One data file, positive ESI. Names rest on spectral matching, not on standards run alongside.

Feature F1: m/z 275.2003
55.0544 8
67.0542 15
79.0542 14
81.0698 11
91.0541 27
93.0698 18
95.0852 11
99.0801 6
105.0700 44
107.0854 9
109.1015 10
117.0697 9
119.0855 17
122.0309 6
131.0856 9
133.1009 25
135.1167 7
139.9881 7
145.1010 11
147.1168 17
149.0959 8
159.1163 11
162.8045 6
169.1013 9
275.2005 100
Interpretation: Ion formula C18H27O2+; adduct and structure open. Likely class: Fatty Acyls. RT = 5.1 min.
Assigned peaks: 275.2005 C18H27O2+ precursor; 159.1163 C12H15+ (loss of C6H12O2); 149.0959 C10H13O+ (loss of C8H14O); 147.1168 C11H15+ (loss of C7H12O2); 145.1010 C11H13+ (loss of C7H14O2); 135.1167 C10H15+ (loss of C8H12O2); 133.1009 C10H13+ (loss of C8H14O2); 131.0856 C10H11+ (loss of C8H16O2); 119.0855 C9H11+ (loss of C9H16O2); 117.0697 C9H9+ (loss of C9H18O2); 109.1015 C8H13+ (loss of C10H14O2); 107.0854 C8H11+ (loss of C10H16O2); 105.0700 C8H9+ (loss of C10H18O2); 99.0801 C6H11O+ (loss of C12H16O); 95.0852 C7H11+ (loss of C11H16O2); 93.0698 C7H9+ (loss of C11H18O2); 91.0541 C7H7+ (loss of C11H20O2); 81.0698 C6H9+ (loss of C12H18O2); 79.0542 C6H7+ (loss of C12H20O2); 67.0542 C5H7+; 55.0544 C4H7+

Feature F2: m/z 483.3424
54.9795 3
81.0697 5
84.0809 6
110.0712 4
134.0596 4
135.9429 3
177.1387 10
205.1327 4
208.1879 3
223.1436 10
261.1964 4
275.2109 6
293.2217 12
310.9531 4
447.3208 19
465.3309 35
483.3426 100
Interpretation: Ion formula probably C26H47N2O6+. RT = 5.1 min.
Assigned peaks: 483.3426 C26H47N2O6+ precursor; 465.3309 C26H45N2O5+ (loss of H2O); 447.3208 C26H43N2O4+ (loss of 2 H2O); 293.2217 C17H29N2O2+ (loss of C9H18O4); 275.2109 C17H27N2O+; 261.1964 C16H25N2O+; 223.1436 C12H19N2O2+; 205.1327 C12H17N2O+; 177.1387 C11H17N2+; 134.0596 C8H8NO+; 84.0809 C5H10N+; 81.0697 C6H9+

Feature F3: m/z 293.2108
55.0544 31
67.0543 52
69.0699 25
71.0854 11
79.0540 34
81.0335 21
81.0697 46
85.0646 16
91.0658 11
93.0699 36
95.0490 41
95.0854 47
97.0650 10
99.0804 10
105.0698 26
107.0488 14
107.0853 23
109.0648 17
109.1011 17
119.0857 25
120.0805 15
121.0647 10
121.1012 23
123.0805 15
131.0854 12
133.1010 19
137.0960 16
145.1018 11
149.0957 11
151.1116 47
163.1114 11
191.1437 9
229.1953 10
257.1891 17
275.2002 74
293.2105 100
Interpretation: Level 4: C18H29O3+. RT = 5.1 min.
Assigned peaks: 293.2105 C18H29O3+ precursor; 275.2002 C18H27O2+ (loss of H2O); 257.1891 C18H25O+ (loss of 2 H2O); 229.1953 C17H25+ (loss of CH2O2 + H2O); 191.1437 C13H19O+ (loss of C5H10O2); 163.1114 C11H15O+ (loss of C7H14O2); 151.1116 C10H15O+ (loss of C8H14O2); 149.0957 C10H13O+ (loss of C8H16O2); 145.1018 C11H13+ (loss of C7H16O3); 137.0960 C9H13O+ (loss of C9H16O2); 133.1010 C10H13+ (loss of C8H16O3); 131.0854 C10H11+ (loss of C8H18O3); 123.0805 C8H11O+ (loss of C10H18O2); 121.1012 C9H13+ (loss of C9H16O3); 121.0647 C8H9O+ (loss of C10H20O2); 119.0857 C9H11+ (loss of C9H18O3); 109.1011 C8H13+ (loss of C10H16O3); 109.0648 C7H9O+ (loss of C11H20O2); 107.0853 C8H11+ (loss of C10H18O3); 107.0488 C7H7O+ (loss of C11H22O2); 105.0698 C8H9+ (loss of C10H20O3); 99.0804 C6H11O+ (loss of C12H18O2); 97.0650 C6H9O+ (loss of C12H20O2); 95.0854 C7H11+ (loss of C11H18O3); 95.0490 C6H7O+ (loss of C12H22O2); 93.0699 C7H9+; 85.0646 C5H9O+; 81.0697 C6H9+; 81.0335 C5H5O+; 79.0540 C6H7+; 71.0854 C5H11+; 69.0699 C5H9+; 67.0543 C5H7+; 55.0544 C4H7+

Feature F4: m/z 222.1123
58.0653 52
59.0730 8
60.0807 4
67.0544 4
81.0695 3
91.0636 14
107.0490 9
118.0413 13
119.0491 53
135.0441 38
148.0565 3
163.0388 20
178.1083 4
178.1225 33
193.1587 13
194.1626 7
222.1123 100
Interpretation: Ion formula C12H16NO3+; adduct and structure open. RT = 5.1 min.
Assigned peaks: 222.1123 C12H16NO3+ precursor; 178.1225 C11H16NO+ (loss of CO2); 163.0388 C9H7O3+ (loss of C3H9N); 135.0441 C8H7O2+ (loss of C4H9NO); 119.0491 C8H7O+ (loss of C4H9NO2); 118.0413 C8H6O+•; 107.0490 C7H7O+ (loss of C5H9NO2); 81.0695 C6H9+ (loss of C6H7NO3); 67.0544 C5H7+ (loss of C7H9NO3); 60.0807 C3H10N+ (loss of C9H6O3); 58.0653 C3H8N+ (loss of C9H8O3)

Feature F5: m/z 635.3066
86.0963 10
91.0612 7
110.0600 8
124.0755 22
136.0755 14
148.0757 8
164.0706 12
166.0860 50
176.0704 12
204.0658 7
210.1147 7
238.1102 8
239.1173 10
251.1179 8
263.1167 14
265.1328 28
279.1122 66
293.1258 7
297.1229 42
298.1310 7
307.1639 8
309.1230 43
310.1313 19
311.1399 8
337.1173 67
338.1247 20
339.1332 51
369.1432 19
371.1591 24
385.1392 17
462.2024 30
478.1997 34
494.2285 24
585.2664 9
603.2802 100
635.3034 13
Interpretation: Ion C34H43N4O8+, likely [M+H]+ of C34H42N4O8; structure open. Likely class: Tetrapyrroles and derivatives. RT = 5.1 min.
Possible structures for C34H42N4O8 [M+H]+ (probability): CCC1=C(C)C(=O)NC1Cc1[nH]c2c(c1C)C(=O)C(C(=O)OC)C2c1[nH]c(CC2NC(=O)C(CCO)=C2C)c(C)c1CCC(=O)O (in silico) (0.07); C=CC1=C(C)C(Cc2[nH]c(C3c4[nH]c(CC5NC(=O)C(C)C5CCO)c(C)c4C(=O)C3C(=O)OC)c(CCC(=O)O)c2C)NC1=O (in silico) (0.03); something else (0.90)
Assigned peaks: 635.3034 C34H43N4O8+ precursor; 603.2802 C33H39N4O7+ (loss of CH4O); 494.2285 C27H32N3O6+ (loss of C7H11NO2); 478.1997 C31H28NO4+ (loss of C3H15N3O4); 462.2024 C26H28N3O5+ (loss of C8H15NO3); 385.1392 C20H21N2O6+; 371.1591 C20H23N2O5+; 369.1432 C20H21N2O5+; 339.1332 C19H19N2O4+; 338.1247 C19H18N2O4+•; 337.1173 C19H17N2O4+; 311.1399 C18H19N2O3+; 310.1313 C18H18N2O3+•; 309.1230 C18H17N2O3+; 307.1639 C16H23N2O4+; 297.1229 C17H17N2O3+; 279.1122 C17H15N2O2+; 265.1328 C17H17N2O+; 263.1167 C17H15N2O+; 251.1179 C16H15N2O+; 239.1173 C15H15N2O+; 204.0658 C11H10NO3+; 176.0704 C10H10NO2+; 166.0860 C9H12NO2+; 164.0706 C9H10NO2+; 148.0757 C9H10NO+; 136.0755 C8H10NO+; 124.0755 C7H10NO+; 110.0600 C6H8NO+; 86.0963 C5H12N+

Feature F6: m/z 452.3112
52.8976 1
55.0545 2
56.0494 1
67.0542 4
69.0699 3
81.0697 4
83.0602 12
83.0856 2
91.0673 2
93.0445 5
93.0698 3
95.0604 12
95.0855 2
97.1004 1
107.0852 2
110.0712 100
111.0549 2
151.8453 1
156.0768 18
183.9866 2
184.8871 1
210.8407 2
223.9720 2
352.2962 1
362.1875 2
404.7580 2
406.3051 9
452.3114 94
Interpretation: Ion C24H42N3O5+, likely [M+H]+ of C24H41N3O5; structure open. RT = 5.1 min.
Possible structures for C24H41N3O5 [M+H]+ (probability): O=C(O)CCCCCCCCCCCCCCCCC(=O)NC(Cc1cnc[nH]1)C(=O)O (in silico) (0.09); O=C(CCCCCCCC1OC1CCCCCCCCO)NC(Cc1cnc[nH]1)C(=O)O (in silico) (0.05); something else (0.86)
Assigned peaks: 452.3114 C24H42N3O5+ precursor; 406.3051 C23H40N3O3+ (loss of CH2O2); 156.0768 C6H10N3O2+; 110.0712 C5H8N3+; 95.0604 C5H7N2+; 93.0445 C5H5N2+; 83.0602 C4H7N2+; 81.0697 C6H9+

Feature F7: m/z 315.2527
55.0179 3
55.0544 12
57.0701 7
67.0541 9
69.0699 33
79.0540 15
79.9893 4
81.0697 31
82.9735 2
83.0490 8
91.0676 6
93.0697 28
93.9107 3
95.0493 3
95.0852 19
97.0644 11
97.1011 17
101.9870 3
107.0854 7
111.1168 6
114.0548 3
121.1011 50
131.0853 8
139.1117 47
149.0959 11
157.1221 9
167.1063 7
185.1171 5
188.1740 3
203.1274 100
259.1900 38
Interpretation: [M+H]+ of Dibutyl sebacate (C18H34O4); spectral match. CCCCOC(=O)CCCCCCCCC(=O)OCCCC. (Fatty Acyls). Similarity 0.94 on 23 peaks. RT = 5.1 min.
Assigned peaks: 259.1900 C14H27O4+ (piece *OC(=O)CCCCCCCCC(=O)OCCCC); 203.1274 C10H19O4+ (loss of C8H16); 185.1171 C10H17O3+ (loss of C8H18O); 167.1063 C10H15O2+ (loss of C8H20O2); 157.1221 C9H17O2+ (piece *CCCCC(=O)OCCCC); 149.0959 C10H13O+ (loss of C8H22O3); 139.1117 C9H15O+ (loss of C9H20O3); 131.0853 C10H11+ (loss of C8H24O4); 121.1011 C9H13+ (loss of C9H22O4); 111.1168 C8H15+; 107.0854 C8H11+; 97.1011 C7H13+; 97.0644 C6H9O+; 95.0852 C7H11+; 93.0697 C7H9+; 83.0490 C5H7O+; 81.0697 C6H9+; 79.0540 C6H7+; 69.0699 C5H9+; 67.0541 C5H7+; 57.0701 C4H9+ (piece *CCCC); 55.0544 C4H7+; 55.0179 C3H3O+

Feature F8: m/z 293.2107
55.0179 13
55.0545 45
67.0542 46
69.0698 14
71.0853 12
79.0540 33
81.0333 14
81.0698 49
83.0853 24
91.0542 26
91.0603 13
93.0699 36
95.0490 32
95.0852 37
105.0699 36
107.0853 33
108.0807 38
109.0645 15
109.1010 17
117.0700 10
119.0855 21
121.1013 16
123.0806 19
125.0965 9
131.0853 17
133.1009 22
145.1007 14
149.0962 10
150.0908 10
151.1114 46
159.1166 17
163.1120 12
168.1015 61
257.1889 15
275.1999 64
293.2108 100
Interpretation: Ion formula C18H29O3+; adduct and structure open. Likely class: Fatty Acyls. RT = 5.1 min.
Assigned peaks: 293.2108 C18H29O3+ precursor; 275.1999 C18H27O2+ (loss of H2O); 257.1889 C18H25O+ (loss of 2 H2O); 163.1120 C11H15O+ (loss of C7H14O2); 159.1166 C12H15+ (loss of C6H14O3); 151.1114 C10H15O+ (loss of C8H14O2); 149.0962 C10H13O+ (loss of C8H16O2); 145.1007 C11H13+ (loss of C7H16O3); 133.1009 C10H13+ (loss of C8H16O3); 131.0853 C10H11+ (loss of C8H18O3); 125.0965 C8H13O+ (loss of C10H16O2); 123.0806 C8H11O+ (loss of C10H18O2); 121.1013 C9H13+ (loss of C9H16O3); 119.0855 C9H11+ (loss of C9H18O3); 117.0700 C9H9+ (loss of C9H20O3); 109.1010 C8H13+ (loss of C10H16O3); 109.0645 C7H9O+ (loss of C11H20O2); 107.0853 C8H11+ (loss of C10H18O3); 105.0699 C8H9+ (loss of C10H20O3); 95.0852 C7H11+ (loss of C11H18O3); 95.0490 C6H7O+ (loss of C12H22O2); 93.0699 C7H9+; 91.0542 C7H7+; 83.0853 C6H11+; 81.0698 C6H9+; 81.0333 C5H5O+; 79.0540 C6H7+; 71.0853 C5H11+; 69.0698 C5H9+; 67.0542 C5H7+; 55.0545 C4H7+; 55.0179 C3H3O+

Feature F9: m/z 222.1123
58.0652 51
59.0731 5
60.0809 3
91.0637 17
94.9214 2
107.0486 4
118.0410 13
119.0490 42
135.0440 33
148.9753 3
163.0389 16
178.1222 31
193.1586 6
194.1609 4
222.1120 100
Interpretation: Ion formula C12H16NO3+; adduct and structure open. RT = 5.1 min.
Assigned peaks: 222.1120 C12H16NO3+ precursor; 178.1222 C11H16NO+ (loss of CO2); 163.0389 C9H7O3+ (loss of C3H9N); 135.0440 C8H7O2+ (loss of C4H9NO); 119.0490 C8H7O+ (loss of C4H9NO2); 118.0410 C8H6O+•; 107.0486 C7H7O+ (loss of C5H9NO2); 60.0809 C3H10N+ (loss of C9H6O3); 58.0652 C3H8N+ (loss of C9H8O3)

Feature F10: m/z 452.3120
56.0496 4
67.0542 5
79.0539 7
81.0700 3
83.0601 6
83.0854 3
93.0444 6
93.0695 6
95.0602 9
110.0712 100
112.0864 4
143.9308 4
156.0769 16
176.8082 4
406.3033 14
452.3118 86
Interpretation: Ion C24H42N3O5+, likely [M+H]+ of C24H41N3O5; structure open. RT = 5.2 min.
Possible structures for C24H41N3O5 [M+H]+ (probability): O=C(O)CCCCCCCCCCCCCCCCC(=O)NC(Cc1cnc[nH]1)C(=O)O (in silico) (0.09); O=C(CCCCCCCC1OC1CCCCCCCCO)NC(Cc1cnc[nH]1)C(=O)O (in silico) (0.05); something else (0.86)
Assigned peaks: 452.3118 C24H42N3O5+ precursor; 156.0769 C6H10N3O2+; 112.0864 C5H10N3+; 110.0712 C5H8N3+; 95.0602 C5H7N2+; 93.0695 C7H9+; 93.0444 C5H5N2+; 83.0601 C4H7N2+; 79.0539 C6H7+; 67.0542 C5H7+; 56.0496 C3H6N+

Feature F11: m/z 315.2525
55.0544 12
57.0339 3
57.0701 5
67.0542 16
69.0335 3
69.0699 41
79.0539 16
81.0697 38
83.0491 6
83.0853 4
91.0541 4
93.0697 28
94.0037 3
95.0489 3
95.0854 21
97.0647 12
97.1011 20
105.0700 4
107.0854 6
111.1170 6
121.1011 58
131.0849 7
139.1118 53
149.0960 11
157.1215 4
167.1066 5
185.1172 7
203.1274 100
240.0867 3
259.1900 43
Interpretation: C18H34O4, seen as [M+H]+. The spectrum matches Dibutyl sebacate, CCCCOC(=O)CCCCCCCCC(=O)OCCCC (MSI level 2). Compound class: Lipids and lipid-like molecules > Fatty Acyls. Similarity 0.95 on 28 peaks. RT = 5.2 min.
Assigned peaks: 259.1900 C14H27O4+ (piece *OC(=O)CCCCCCCCC(=O)OCCCC); 203.1274 C10H19O4+ (loss of C8H16); 185.1172 C10H17O3+ (loss of C8H18O); 167.1066 C10H15O2+ (loss of C8H20O2); 157.1215 C9H17O2+ (piece *CCCCC(=O)OCCCC); 149.0960 C10H13O+ (loss of C8H22O3); 139.1118 C9H15O+ (loss of C9H20O3); 131.0849 C10H11+ (loss of C8H24O4); 121.1011 C9H13+ (loss of C9H22O4); 111.1170 C8H15+; 107.0854 C8H11+; 105.0700 C8H9+; 97.1011 C7H13+; 97.0647 C6H9O+; 95.0854 C7H11+; 95.0489 C6H7O+; 93.0697 C7H9+; 91.0541 C7H7+; 83.0853 C6H11+; 83.0491 C5H7O+; 81.0697 C6H9+; 79.0539 C6H7+; 69.0699 C5H9+; 69.0335 C4H5O+; 67.0542 C5H7+; 57.0701 C4H9+ (piece *CCCC); 57.0339 C3H5O+; 55.0544 C4H7+

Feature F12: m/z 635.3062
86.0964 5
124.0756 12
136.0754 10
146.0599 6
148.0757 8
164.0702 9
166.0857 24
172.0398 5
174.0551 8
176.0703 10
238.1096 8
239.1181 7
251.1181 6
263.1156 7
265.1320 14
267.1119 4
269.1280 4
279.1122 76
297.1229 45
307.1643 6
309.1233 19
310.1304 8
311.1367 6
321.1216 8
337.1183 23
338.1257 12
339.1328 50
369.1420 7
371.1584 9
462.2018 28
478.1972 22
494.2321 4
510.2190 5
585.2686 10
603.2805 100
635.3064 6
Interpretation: Ion C34H43N4O8+, likely [M+H]+ of C34H42N4O8; structure open. Likely class: Tetrapyrroles and derivatives. RT = 5.2 min.
Possible structures for C34H42N4O8 [M+H]+ (probability): CCC1=C(C)C(=O)NC1Cc1[nH]c2c(c1C)C(=O)C(C(=O)OC)C2c1[nH]c(CC2NC(=O)C(CCO)=C2C)c(C)c1CCC(=O)O (in silico) (0.07); C=CC1=C(C)C(Cc2[nH]c(C3c4[nH]c(CC5NC(=O)C(C)C5CCO)c(C)c4C(=O)C3C(=O)OC)c(CCC(=O)O)c2C)NC1=O (in silico) (0.03); something else (0.90)
Assigned peaks: 635.3064 C34H43N4O8+ precursor; 603.2805 C33H39N4O7+ (loss of CH4O); 585.2686 C33H37N4O6+ (loss of CH6O2); 494.2321 C32H32NO4+ (loss of C2H11N3O4); 478.1972 C26H28N3O6+ (loss of C8H15NO2); 462.2018 C26H28N3O5+ (loss of C8H15NO3); 371.1584 C20H23N2O5+; 339.1328 C19H19N2O4+; 338.1257 C19H18N2O4+•; 337.1183 C19H17N2O4+; 309.1233 C18H17N2O3+; 307.1643 C16H23N2O4+; 297.1229 C17H17N2O3+; 279.1122 C17H15N2O2+; 251.1181 C16H15N2O+; 239.1181 C15H15N2O+; 176.0703 C10H10NO2+; 174.0551 C10H8NO2+; 172.0398 C10H6NO2+; 166.0857 C9H12NO2+; 164.0702 C9H10NO2+; 148.0757 C9H10NO+; 146.0599 C9H8NO+; 136.0754 C8H10NO+; 124.0756 C7H10NO+; 86.0964 C5H12N+

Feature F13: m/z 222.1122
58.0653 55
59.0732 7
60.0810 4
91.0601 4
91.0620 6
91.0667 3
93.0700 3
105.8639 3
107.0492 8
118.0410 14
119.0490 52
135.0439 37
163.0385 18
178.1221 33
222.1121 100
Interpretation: Ion formula C12H16NO3+; adduct and structure open. RT = 5.2 min.
Assigned peaks: 222.1121 C12H16NO3+ precursor; 178.1221 C11H16NO+ (loss of CO2); 163.0385 C9H7O3+ (loss of C3H9N); 135.0439 C8H7O2+ (loss of C4H9NO); 119.0490 C8H7O+ (loss of C4H9NO2); 118.0410 C8H6O+•; 107.0492 C7H7O+ (loss of C5H9NO2); 93.0700 C7H9+ (loss of C5H7NO3); 60.0810 C3H10N+ (loss of C9H6O3); 58.0653 C3H8N+ (loss of C9H8O3)

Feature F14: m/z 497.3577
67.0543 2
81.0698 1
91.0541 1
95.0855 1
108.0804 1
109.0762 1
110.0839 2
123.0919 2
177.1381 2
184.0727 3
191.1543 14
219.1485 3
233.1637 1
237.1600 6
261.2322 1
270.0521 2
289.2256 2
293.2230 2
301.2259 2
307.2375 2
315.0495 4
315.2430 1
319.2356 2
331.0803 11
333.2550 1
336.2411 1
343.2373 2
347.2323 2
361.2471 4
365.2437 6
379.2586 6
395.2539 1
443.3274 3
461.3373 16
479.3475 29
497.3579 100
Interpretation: Ion C27H49N2O6+, likely [M+H]+ of C27H48N2O6; structure open. RT = 5.2 min.
Assigned peaks: 497.3579 C27H49N2O6+ precursor; 479.3475 C27H47N2O5+ (loss of H2O); 461.3373 C27H45N2O4+ (loss of 2 H2O); 443.3274 C27H43N2O3+ (loss of 3 H2O); 395.2539 C21H35N2O5+ (loss of C6H14O); 379.2586 C21H35N2O4+ (loss of C6H14O2); 365.2437 C20H33N2O4+ (loss of C7H16O2); 307.2375 C18H31N2O2+ (loss of C9H18O4); 293.2230 C17H29N2O2+; 237.1600 C13H21N2O2+; 233.1637 C14H21N2O+; 219.1485 C13H19N2O+; 191.1543 C12H19N2+; 177.1381 C11H17N2+; 123.0919 C7H11N2+; 109.0762 C6H9N2+; 95.0855 C7H11+; 91.0541 C7H7+; 81.0698 C6H9+; 67.0543 C5H7+

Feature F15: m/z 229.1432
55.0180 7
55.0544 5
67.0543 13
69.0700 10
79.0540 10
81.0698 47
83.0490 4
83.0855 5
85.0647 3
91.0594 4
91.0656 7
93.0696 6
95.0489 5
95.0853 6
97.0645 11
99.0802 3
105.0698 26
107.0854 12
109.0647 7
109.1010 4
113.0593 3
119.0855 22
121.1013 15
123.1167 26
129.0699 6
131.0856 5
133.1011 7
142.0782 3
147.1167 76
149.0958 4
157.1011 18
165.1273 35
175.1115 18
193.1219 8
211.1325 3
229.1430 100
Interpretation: C12H20O4, seen as [M+H]+: FA 12:2;O2. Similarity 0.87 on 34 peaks. RT = 5.2 min.
Assigned peaks: 229.1430 C12H21O4+ precursor; 193.1219 C12H17O2+ (loss of 2 H2O); 175.1115 C12H15O+ (loss of 3 H2O); 165.1273 C11H17O+ (loss of CH2O2 + H2O); 157.1011 C12H13+ (loss of H8O4); 147.1167 C11H15+ (loss of CH6O4); 133.1011 C10H13+ (loss of C2H8O4); 131.0856 C10H11+ (loss of C2H10O4); 129.0699 C10H9+ (loss of C2H12O4); 123.1167 C9H15+ (loss of C3H6O4); 121.1013 C9H13+ (loss of C3H8O4); 119.0855 C9H11+ (loss of C3H10O4); 113.0593 C6H9O2+ (loss of C6H12O2); 109.1010 C8H13+ (loss of C4H8O4); 109.0647 C7H9O+ (loss of C5H12O3); 107.0854 C8H11+ (loss of C4H10O4); 105.0698 C8H9+ (loss of C4H12O4); 99.0802 C6H11O+ (loss of C6H10O3); 97.0645 C6H9O+ (loss of C6H12O3); 95.0853 C7H11+ (loss of C5H10O4); 95.0489 C6H7O+ (loss of C6H14O3); 93.0696 C7H9+ (loss of C5H12O4); 85.0647 C5H9O+ (loss of C7H12O3); 83.0855 C6H11+ (loss of C6H10O4); 83.0490 C5H7O+ (loss of C7H14O3); 81.0698 C6H9+ (loss of C6H12O4); 79.0540 C6H7+ (loss of C6H14O4); 69.0700 C5H9+ (loss of C7H12O4); 67.0543 C5H7+ (loss of C7H14O4); 55.0544 C4H7+ (loss of C8H14O4); 55.0180 C3H3O+ (loss of C9H18O3)

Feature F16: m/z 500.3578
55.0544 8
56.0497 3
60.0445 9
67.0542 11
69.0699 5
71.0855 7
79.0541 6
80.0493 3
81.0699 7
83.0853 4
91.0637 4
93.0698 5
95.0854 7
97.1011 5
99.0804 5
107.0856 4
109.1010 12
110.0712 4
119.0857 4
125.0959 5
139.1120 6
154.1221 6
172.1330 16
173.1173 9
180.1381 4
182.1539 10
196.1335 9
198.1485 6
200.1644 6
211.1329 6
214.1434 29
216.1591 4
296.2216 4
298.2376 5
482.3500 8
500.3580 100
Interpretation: Ion formula probably C27H50NO7+. RT = 5.2 min.
Assigned peaks: 500.3580 C27H50NO7+ precursor; 298.2376 C17H32NO3+; 296.2216 C17H30NO3+; 216.1591 C11H22NO3+; 214.1434 C11H20NO3+; 211.1329 C12H19O3+; 200.1644 C11H22NO2+; 198.1485 C11H20NO2+; 196.1335 C11H18NO2+; 182.1539 C11H20NO+; 180.1381 C11H18NO+; 173.1173 C9H17O3+; 172.1330 C9H18NO2+; 154.1221 C9H16NO+; 139.1120 C9H15O+; 125.0959 C8H13O+; 119.0857 C9H11+; 109.1010 C8H13+; 107.0856 C8H11+; 99.0804 C6H11O+; 97.1011 C7H13+; 95.0854 C7H11+; 93.0698 C7H9+; 83.0853 C6H11+; 81.0699 C6H9+; 80.0493 C5H6N+; 79.0541 C6H7+; 71.0855 C5H11+; 69.0699 C5H9+; 67.0542 C5H7+; 60.0445 C2H6NO+; 56.0497 C3H6N+; 55.0544 C4H7+

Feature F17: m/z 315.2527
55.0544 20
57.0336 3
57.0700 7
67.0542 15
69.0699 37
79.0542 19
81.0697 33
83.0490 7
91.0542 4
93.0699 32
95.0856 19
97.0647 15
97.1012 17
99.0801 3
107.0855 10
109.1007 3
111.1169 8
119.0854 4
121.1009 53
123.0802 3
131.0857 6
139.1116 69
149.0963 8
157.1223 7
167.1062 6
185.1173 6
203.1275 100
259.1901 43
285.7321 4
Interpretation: [M+H]+, C18H34O4, CCCCOC(=O)CCCCCCCCC(=O)OCCCC, Dibutyl sebacate [level 2]. Belongs to Fatty Acyls. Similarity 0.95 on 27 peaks. RT = 5.2 min.
Assigned peaks: 259.1901 C14H27O4+ (piece *OC(=O)CCCCCCCCC(=O)OCCCC); 203.1275 C10H19O4+ (loss of C8H16); 185.1173 C10H17O3+ (loss of C8H18O); 167.1062 C10H15O2+ (loss of C8H20O2); 157.1223 C9H17O2+ (piece *CCCCC(=O)OCCCC); 149.0963 C10H13O+ (loss of C8H22O3); 139.1116 C9H15O+ (loss of C9H20O3); 131.0857 C10H11+ (loss of C8H24O4); 123.0802 C8H11O+ (loss of C10H24O3); 121.1009 C9H13+ (loss of C9H22O4); 119.0854 C9H11+ (loss of C9H24O4); 111.1169 C8H15+; 109.1007 C8H13+; 107.0855 C8H11+; 99.0801 C6H11O+; 97.1012 C7H13+; 97.0647 C6H9O+; 95.0856 C7H11+; 93.0699 C7H9+; 91.0542 C7H7+; 83.0490 C5H7O+; 81.0697 C6H9+; 79.0542 C6H7+; 69.0699 C5H9+; 67.0542 C5H7+; 57.0700 C4H9+ (piece *CCCC); 57.0336 C3H5O+; 55.0544 C4H7+

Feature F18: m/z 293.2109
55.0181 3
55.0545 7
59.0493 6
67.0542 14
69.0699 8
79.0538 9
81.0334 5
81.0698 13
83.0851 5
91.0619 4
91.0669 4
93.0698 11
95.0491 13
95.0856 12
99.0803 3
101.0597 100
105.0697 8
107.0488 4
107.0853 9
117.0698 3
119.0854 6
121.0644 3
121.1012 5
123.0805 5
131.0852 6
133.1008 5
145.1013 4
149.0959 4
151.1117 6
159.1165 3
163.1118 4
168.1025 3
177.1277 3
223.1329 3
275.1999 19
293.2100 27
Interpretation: Ion formula C18H29O3+; adduct and structure open. RT = 5.2 min.
Assigned peaks: 293.2100 C18H29O3+ precursor; 275.1999 C18H27O2+ (loss of H2O); 151.1117 C10H15O+ (loss of C8H14O2); 149.0959 C10H13O+ (loss of C8H16O2); 145.1013 C11H13+ (loss of C7H16O3); 133.1008 C10H13+ (loss of C8H16O3); 131.0852 C10H11+ (loss of C8H18O3); 123.0805 C8H11O+ (loss of C10H18O2); 121.1012 C9H13+ (loss of C9H16O3); 119.0854 C9H11+ (loss of C9H18O3); 107.0853 C8H11+ (loss of C10H18O3); 105.0697 C8H9+ (loss of C10H20O3); 101.0597 C5H9O2+ (loss of C13H20O); 95.0856 C7H11+ (loss of C11H18O3); 95.0491 C6H7O+ (loss of C12H22O2); 93.0698 C7H9+; 83.0851 C6H11+; 81.0698 C6H9+; 81.0334 C5H5O+; 79.0538 C6H7+; 69.0699 C5H9+; 67.0542 C5H7+; 59.0493 C3H7O+; 55.0545 C4H7+

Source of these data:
Source: Mus musculus
MS platform: Q Exactive
Genotype: wild type
Material: feces
Extract: 70% methanol
Project: BAAT knockout mouse metabolome
